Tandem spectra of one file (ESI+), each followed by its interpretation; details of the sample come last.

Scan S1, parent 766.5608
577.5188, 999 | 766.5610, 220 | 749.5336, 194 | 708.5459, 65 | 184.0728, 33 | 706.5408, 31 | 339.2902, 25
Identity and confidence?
phosphatidylglycerol (or its isomer BMP); PG 34:1; C40H77O10P; [M+NH4]+. Elutes at 350 s.
Peaks:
766.5610: C40H81NO10P+ precursor
749.5336: C40H78O10P+ (loss of NH3)
577.5188: C37H69O4+

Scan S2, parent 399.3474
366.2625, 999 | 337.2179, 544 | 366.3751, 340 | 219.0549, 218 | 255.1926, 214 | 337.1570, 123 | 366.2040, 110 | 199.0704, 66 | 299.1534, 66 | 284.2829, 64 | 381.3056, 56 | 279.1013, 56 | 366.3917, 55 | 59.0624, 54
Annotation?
Unknown. Elutes at 296 s.

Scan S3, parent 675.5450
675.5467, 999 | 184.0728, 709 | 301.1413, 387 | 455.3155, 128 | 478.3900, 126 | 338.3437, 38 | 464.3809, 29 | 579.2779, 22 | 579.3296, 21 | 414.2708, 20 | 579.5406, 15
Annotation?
Fragments are those of a sphingomyelin. Mass fits SM 32:1;O2, C37H75N2O6P, as [M+H]+. Elutes at 304 s.
Peaks:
675.5467: C37H76N2O6P+ precursor
338.3437: C22H44NO+
184.0728: C5H15NO4P+

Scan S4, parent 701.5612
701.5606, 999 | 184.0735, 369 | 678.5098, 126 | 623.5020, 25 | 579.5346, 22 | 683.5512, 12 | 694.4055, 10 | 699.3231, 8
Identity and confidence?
Fragments are those of a sphingomyelin. Mass fits SM 34:2;O2, C39H77N2O6P, as [M+H]+. Elutes at 309 s.
Peaks:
701.5606: C39H78N2O6P+ precursor
184.0735: C5H15NO4P+

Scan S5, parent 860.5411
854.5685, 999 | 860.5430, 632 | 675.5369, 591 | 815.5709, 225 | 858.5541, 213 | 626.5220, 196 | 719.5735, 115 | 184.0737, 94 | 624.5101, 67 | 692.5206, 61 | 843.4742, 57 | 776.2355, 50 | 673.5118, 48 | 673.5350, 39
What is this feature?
phosphatidylserine; PS 42:8; C48H78NO10P; [M+H]+. Elutes at 330 s.

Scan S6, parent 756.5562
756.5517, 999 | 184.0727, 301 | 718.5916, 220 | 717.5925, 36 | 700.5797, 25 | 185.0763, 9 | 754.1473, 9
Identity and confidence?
phosphatidylcholine; PC 34:3; C42H78NO8P; [M+H]+. Elutes at 339 s.
Peaks:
756.5517: C42H79NO8P+ precursor
184.0727: C5H15NO4P+

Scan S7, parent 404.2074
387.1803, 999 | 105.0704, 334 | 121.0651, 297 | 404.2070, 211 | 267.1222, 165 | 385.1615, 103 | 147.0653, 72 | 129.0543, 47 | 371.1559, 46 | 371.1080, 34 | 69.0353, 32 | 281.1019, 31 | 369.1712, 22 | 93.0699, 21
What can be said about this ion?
Likely formula C22H26O6 ([M+NH4]+, ion C22H30NO6+). Elutes at 29 s.
Peaks:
404.2070: C22H30NO6+ precursor
387.1803: C22H27O6+ (loss of NH3)
267.1222: C14H19O5+
147.0653: C6H11O4+
129.0543: C6H9O3+
121.0651: C8H9O+
105.0704: C8H9+
Chance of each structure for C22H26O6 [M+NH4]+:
Cc1ccc(C2OC3COC(c4ccc(C)cc4)OC3C(C(O)CO)O2)cc1: 47%
Cc1cccc(C2OC3COC(c4cccc(C)c4)OC3C(C(O)CO)O2)c1: 6%
Cc1ccccc1C1OC2COC(c3ccccc3C)OC2C(C(O)CO)O1: 5%
Cc1ccc(C2OCC(C3OC(c4ccc(C)cc4)OC3C(O)CO)O2)cc1: 4%
other: 38%

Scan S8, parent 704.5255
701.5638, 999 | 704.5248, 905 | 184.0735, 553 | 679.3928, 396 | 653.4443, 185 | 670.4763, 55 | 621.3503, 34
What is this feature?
[M+H]+ of PC 30:1, C38H74NO8P (rule-based lipid annotation). Elutes at 320 s.
Peaks:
704.5248: C38H75NO8P+ precursor
670.4763: C37H69NO7P+ (loss of CH6O)
184.0735: C5H15NO4P+

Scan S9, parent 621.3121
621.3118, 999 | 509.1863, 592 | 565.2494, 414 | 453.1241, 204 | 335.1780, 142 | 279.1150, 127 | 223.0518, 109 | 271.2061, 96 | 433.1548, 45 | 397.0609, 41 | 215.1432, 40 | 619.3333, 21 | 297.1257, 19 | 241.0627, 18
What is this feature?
Likely formula C33H50O7P2 ([M+H]+, ion C33H51O7P2+). Likely class: Benzene and substituted derivatives. Elutes at 276 s.
Peaks:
621.3118: C33H51O7P2+ precursor
565.2494: C29H43O7P2+ (loss of C4H8)
509.1863: C25H35O7P2+
453.1241: C21H27O7P2+
433.1548: C19H31O7P2+
397.0609: C17H19O7P2+
271.2061: C19H27O+
223.0518: C11H12O3P+
215.1432: C15H19O+
Chance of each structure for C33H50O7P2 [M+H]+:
CC(C)(C)c1ccc(OP2OCC3(CO2)COP(=O)(Oc2ccc(C(C)(C)C)cc2C(C)(C)C)OC3)c(C(C)(C)C)c1: 30%
CC(C)(C)c1ccc(OP2(=O)OCC3(CO2)COP(=O)(c2ccc(C(C)(C)C)cc2C(C)(C)C)OC3)c(C(C)(C)C)c1 (in silico): 4%
other: 66%

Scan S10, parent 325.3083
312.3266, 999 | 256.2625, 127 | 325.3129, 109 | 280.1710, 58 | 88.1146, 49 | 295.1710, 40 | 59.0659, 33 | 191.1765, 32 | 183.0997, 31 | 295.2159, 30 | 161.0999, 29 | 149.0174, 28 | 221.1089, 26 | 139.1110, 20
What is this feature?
Unassigned. Elutes at 221 s.

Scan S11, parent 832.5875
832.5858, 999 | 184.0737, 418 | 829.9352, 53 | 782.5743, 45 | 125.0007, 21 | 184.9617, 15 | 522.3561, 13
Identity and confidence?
[M+H]+ of PC 40:7, C48H82NO8P (rule-based lipid annotation). Sum composition; the individual chains are not resolved. Elutes at 368 s.
Peaks:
832.5858: C48H83NO8P+ precursor
782.5743: C44H81NO8P+ (loss of C4H2)
184.0737: C5H15NO4P+
125.0007: C2H6O4P+

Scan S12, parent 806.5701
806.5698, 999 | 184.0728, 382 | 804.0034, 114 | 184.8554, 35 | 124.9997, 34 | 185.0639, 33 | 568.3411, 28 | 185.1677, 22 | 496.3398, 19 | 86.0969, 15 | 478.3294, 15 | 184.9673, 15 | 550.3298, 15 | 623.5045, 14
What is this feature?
[M+H]+ of PC 38:6, C46H80NO8P (rule-based lipid annotation). Only the total of carbons and double bonds is known. Elutes at 357 s.
Peaks:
806.5698: C46H81NO8P+ precursor
568.3411: C30H51NO7P+
184.0728: C5H15NO4P+
124.9997: C2H6O4P+
86.0969: C5H12N+

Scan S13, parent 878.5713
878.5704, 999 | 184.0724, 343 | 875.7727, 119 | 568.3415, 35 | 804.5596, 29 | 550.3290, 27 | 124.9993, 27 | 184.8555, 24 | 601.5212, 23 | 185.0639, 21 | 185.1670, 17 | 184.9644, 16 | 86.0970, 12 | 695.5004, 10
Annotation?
Fragments are those of a phosphatidylcholine. Mass fits PC 44:12, C52H80NO8P, as [M+H]+. Elutes at 328 s.
Peaks:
878.5704: C52H81NO8P+ precursor
601.5212: C39H69O4+
550.3290: C30H49NO6P+
184.0724: C5H15NO4P+
124.9993: C2H6O4P+

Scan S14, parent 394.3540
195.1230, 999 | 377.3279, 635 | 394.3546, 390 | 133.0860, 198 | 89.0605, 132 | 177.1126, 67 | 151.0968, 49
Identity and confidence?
Likely formula C21H44O5 ([M+NH4]+, ion C21H48NO5+). Elutes at 128 s.
Peaks:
394.3546: C21H48NO5+ precursor
377.3279: C21H45O5+ (loss of NH3)
195.1230: C8H19O5+
151.0968: C6H15O4+
Chance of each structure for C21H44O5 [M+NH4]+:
2-[2-[2-(2-tridecoxyethoxy)ethoxy]ethoxy]ethanol, CCCCCCCCCCCCCOCCOCCOCCOCCO: 26%
2-[2-[2-[2-(11-methyldodecoxy)ethoxy]ethoxy]ethoxy]ethanol, CC(C)CCCCCCCCCCOCCOCCOCCOCCO: 3%
other: 71%

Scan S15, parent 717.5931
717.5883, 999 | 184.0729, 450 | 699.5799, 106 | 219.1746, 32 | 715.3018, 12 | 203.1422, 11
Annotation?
Fragments are those of a sphingomyelin. Mass fits SM 35:1;O2, C40H81N2O6P, as [M+H]+. Elutes at 339 s.
Peaks:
717.5883: C40H82N2O6P+ precursor
699.5799: C40H80N2O5P+ (loss of H2O)
219.1746: C15H23O+
184.0729: C5H15NO4P+

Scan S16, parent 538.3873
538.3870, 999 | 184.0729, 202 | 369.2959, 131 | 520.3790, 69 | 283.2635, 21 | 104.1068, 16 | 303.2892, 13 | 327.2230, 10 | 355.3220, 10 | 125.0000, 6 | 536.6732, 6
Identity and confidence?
[M+H]+ of LPC 19:0, C27H56NO7P (rule-based lipid annotation). Branching and the place of the chain on the backbone are not determined. Elutes at 166 s.
Peaks:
538.3870: C27H57NO7P+ precursor
520.3790: C27H55NO6P+ (loss of H2O)
355.3220: C22H43O3+
303.2892: C18H39O3+
283.2635: C18H35O2+
184.0729: C5H15NO4P+
104.1068: C5H14NO+

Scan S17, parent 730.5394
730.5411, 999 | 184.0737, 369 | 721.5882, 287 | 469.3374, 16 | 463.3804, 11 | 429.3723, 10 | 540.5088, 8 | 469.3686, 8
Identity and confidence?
Level 3: PC 32:2 | C40H76NO8P | [M+H]+. Elutes at 327 s.
Peaks:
730.5411: C40H77NO8P+ precursor
184.0737: C5H15NO4P+

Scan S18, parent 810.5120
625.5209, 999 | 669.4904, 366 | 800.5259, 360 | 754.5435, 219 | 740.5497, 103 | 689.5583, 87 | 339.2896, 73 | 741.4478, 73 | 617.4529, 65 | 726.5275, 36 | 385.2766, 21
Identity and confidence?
Lipid: PE 42:11 (C47H72NO8P, [M+H]+). Elutes at 323 s.
Peaks:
741.4478: C43H66O8P+ (loss of C4H7N)
669.4904: C45H65O4+
625.5209: C41H69O4+
339.2896: C21H39O3+

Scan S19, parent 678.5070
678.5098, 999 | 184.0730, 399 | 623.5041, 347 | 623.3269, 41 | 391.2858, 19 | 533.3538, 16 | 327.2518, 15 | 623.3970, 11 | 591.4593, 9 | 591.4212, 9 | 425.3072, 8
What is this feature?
Fragments are those of a phosphatidylcholine. Mass fits PC 28:0, C36H72NO8P, as [M+H]+. Elutes at 309 s.
Peaks:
678.5098: C36H73NO8P+ precursor
623.5041: C34H72O7P+ (loss of C2HNO)
184.0730: C5H15NO4P+

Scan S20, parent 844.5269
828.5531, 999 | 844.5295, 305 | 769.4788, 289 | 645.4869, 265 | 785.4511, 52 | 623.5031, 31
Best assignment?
Not annotated. Elutes at 364 s.

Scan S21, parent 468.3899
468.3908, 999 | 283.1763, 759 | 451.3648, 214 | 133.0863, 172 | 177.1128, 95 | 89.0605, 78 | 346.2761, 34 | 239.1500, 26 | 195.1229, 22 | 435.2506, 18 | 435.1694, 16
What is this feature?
Likely formula C24H50O7 ([M+NH4]+, ion C24H54NO7+). Likely class: Organooxygen compounds. Elutes at 95 s.
Peaks:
468.3908: C24H54NO7+ precursor
451.3648: C24H51O7+ (loss of NH3)
283.1763: C12H27O7+
Chance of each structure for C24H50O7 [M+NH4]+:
Hexaethylene glycol monododecyl ether, CCCCCCCCCCCCOCCOCCOCCOCCOCCOCCO: 45%
CCCCCCCCCCC(C)OCCOCCOCCOCCOCCOCCO (in silico): 4%
CCCCCCCC(CCCC)OCCOCCOCCOCCOCCOCCO: 3%
other: 48%

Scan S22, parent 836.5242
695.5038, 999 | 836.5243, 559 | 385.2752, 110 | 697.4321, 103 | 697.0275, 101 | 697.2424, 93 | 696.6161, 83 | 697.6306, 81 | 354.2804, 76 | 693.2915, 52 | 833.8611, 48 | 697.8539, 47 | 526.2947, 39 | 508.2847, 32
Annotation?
phosphatidylethanolamine; PE 44:12; C49H74NO8P; [M+H]+. Sum composition; the individual chains are not resolved. Elutes at 338 s.
Peaks:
836.5243: C49H75NO8P+ precursor
695.5038: C47H67O4+
385.2752: C25H37O3+
354.2804: C24H36NO+

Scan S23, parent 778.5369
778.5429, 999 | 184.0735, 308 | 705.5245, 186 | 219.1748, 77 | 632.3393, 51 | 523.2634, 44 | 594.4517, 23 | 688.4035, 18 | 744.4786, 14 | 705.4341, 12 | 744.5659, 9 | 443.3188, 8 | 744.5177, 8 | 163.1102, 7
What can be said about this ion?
PC 36:6, C44H76NO8P, [M+H]+; phosphatidylcholine by its class-specific fragments. Elutes at 316 s.
Peaks:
778.5429: C44H77NO8P+ precursor
705.5245: C42H74O6P+ (loss of C2H3NO2)
219.1748: C15H23O+
184.0735: C5H15NO4P+

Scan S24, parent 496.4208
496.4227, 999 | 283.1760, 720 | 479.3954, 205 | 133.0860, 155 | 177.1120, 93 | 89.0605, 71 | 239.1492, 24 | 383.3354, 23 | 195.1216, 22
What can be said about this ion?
Likely formula C26H54O7 ([M+NH4]+, ion C26H58NO7+). Elutes at 144 s.
Peaks:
496.4227: C26H58NO7+ precursor
479.3954: C26H55O7+ (loss of NH3)
283.1760: C12H27O7+
Chance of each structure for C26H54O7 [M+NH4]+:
3,6,9,12,15,18-Hexaoxadotriacontan-1-ol, CCCCCCCCCCCCCCOCCOCCOCCOCCOCCOCCO: 30%
CCCCCCCCCCCCC(C)OCCOCCOCCOCCOCCOCCO (in silico): 7%
other: 63%

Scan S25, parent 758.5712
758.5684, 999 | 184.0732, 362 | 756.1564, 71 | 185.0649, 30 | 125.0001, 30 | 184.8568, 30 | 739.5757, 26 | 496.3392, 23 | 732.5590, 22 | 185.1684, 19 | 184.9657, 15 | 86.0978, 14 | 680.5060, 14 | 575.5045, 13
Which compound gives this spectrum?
[M+H]+ of PC 34:2, C42H80NO8P (rule-based lipid annotation). Elutes at 368 s.
Peaks:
758.5684: C42H81NO8P+ precursor
732.5590: C40H79NO8P+ (loss of C2H2)
496.3392: C24H51NO7P+
184.0732: C5H15NO4P+
125.0001: C2H6O4P+

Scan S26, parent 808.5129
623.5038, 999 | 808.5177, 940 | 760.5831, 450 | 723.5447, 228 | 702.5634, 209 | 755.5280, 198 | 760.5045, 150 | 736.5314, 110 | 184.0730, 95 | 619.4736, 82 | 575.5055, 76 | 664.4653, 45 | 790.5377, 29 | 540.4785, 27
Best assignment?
Fragments are those of a phosphatidylserine. Mass fits PS 38:6, C44H74NO10P, as [M+H]+. Elutes at 313 s.
Peaks:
808.5177: C44H75NO10P+ precursor
575.5055: C37H67O4+

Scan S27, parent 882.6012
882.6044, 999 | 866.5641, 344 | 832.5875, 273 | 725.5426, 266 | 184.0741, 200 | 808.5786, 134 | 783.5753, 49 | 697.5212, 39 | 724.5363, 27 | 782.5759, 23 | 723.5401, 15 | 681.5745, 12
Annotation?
Fragments are those of a phosphatidylcholine. Mass fits PC 44:10, C52H84NO8P, as [M+H]+. Sum composition; the individual chains are not resolved. Elutes at 368 s.
Peaks:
882.6044: C52H85NO8P+ precursor
866.5641: C51H81NO8P+ (loss of CH4)
832.5875: C48H83NO8P+ (loss of C4H2)
723.5401: C49H71O4+
184.0741: C5H15NO4P+

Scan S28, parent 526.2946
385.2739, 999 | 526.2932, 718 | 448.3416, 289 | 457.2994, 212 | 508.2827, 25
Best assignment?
LPE 22:6, C27H44NO7P, [M+H]+; lysophosphatidylethanolamine by its class-specific fragments. The chain is known only by its carbons and double bonds. Elutes at 70 s.
Peaks:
526.2932: C27H45NO7P+ precursor
385.2739: C25H37O3+

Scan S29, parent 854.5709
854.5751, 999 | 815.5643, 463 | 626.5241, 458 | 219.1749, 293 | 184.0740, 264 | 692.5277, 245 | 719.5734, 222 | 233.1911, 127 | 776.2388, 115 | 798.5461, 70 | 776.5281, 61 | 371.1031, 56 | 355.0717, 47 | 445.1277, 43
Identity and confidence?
Level 3: PC 42:10 | C50H80NO8P | [M+H]+. Elutes at 329 s.
Peaks:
854.5751: C50H81NO8P+ precursor
815.5643: C48H80O8P+ (loss of C2HN)
798.5461: C47H77NO7P+ (loss of C3H4O)
776.5281: C44H75NO8P+ (loss of C6H6)
626.5241: C37H73NO4P+
371.1031: C20H20O5P+
355.0717: C19H16O5P+
233.1911: C16H25O+
219.1749: C15H23O+
184.0740: C5H15NO4P+

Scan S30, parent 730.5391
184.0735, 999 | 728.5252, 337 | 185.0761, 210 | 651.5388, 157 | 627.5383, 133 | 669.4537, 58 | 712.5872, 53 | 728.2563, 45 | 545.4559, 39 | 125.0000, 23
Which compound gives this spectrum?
Level 3: PC 32:2 | C40H76NO8P | [M+H]+. Elutes at 352 s.
Peaks:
651.5388: C39H74NO4P+•
184.0735: C5H15NO4P+

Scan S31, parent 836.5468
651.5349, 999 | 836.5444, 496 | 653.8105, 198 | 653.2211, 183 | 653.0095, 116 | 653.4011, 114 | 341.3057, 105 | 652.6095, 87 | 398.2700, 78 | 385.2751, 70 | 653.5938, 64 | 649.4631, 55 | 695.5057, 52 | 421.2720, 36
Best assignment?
Fragments are those of a phosphatidylserine. Mass fits PS 40:6, C46H78NO10P, as [M+H]+. Elutes at 350 s.
Peaks:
836.5444: C46H79NO10P+ precursor
653.4011: C35H60NO8P+•
385.2751: C25H37O3+
341.3057: C21H41O3+

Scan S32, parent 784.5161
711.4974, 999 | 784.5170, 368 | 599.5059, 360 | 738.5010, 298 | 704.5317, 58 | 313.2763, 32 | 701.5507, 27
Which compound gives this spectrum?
phosphatidylserine; PS 36:4; C42H74NO10P; [M+H]+. Elutes at 320 s.
Peaks:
784.5170: C42H75NO10P+ precursor
711.4974: C40H72O8P+ (loss of C2H3NO2)
599.5059: C39H67O4+

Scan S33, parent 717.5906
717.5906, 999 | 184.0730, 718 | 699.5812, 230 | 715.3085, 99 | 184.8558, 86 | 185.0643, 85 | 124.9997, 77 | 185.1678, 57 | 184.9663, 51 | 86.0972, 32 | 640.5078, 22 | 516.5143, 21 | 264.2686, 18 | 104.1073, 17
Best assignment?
Level 3: SM 35:1;O2 | C40H81N2O6P | [M+H]+. Elutes at 365 s.
Peaks:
717.5906: C40H82N2O6P+ precursor
699.5812: C40H80N2O5P+ (loss of H2O)
184.0730: C5H15NO4P+
124.9997: C2H6O4P+
86.0972: C5H12N+

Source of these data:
Sample origin: Mus musculus
Time: 1 year old
Material: retinal tissue
Genotype: wild type
Dataset: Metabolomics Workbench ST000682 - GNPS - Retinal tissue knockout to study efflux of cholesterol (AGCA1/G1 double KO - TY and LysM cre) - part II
Keywords: Metabolomics Workbench, ST000682, MS analysis
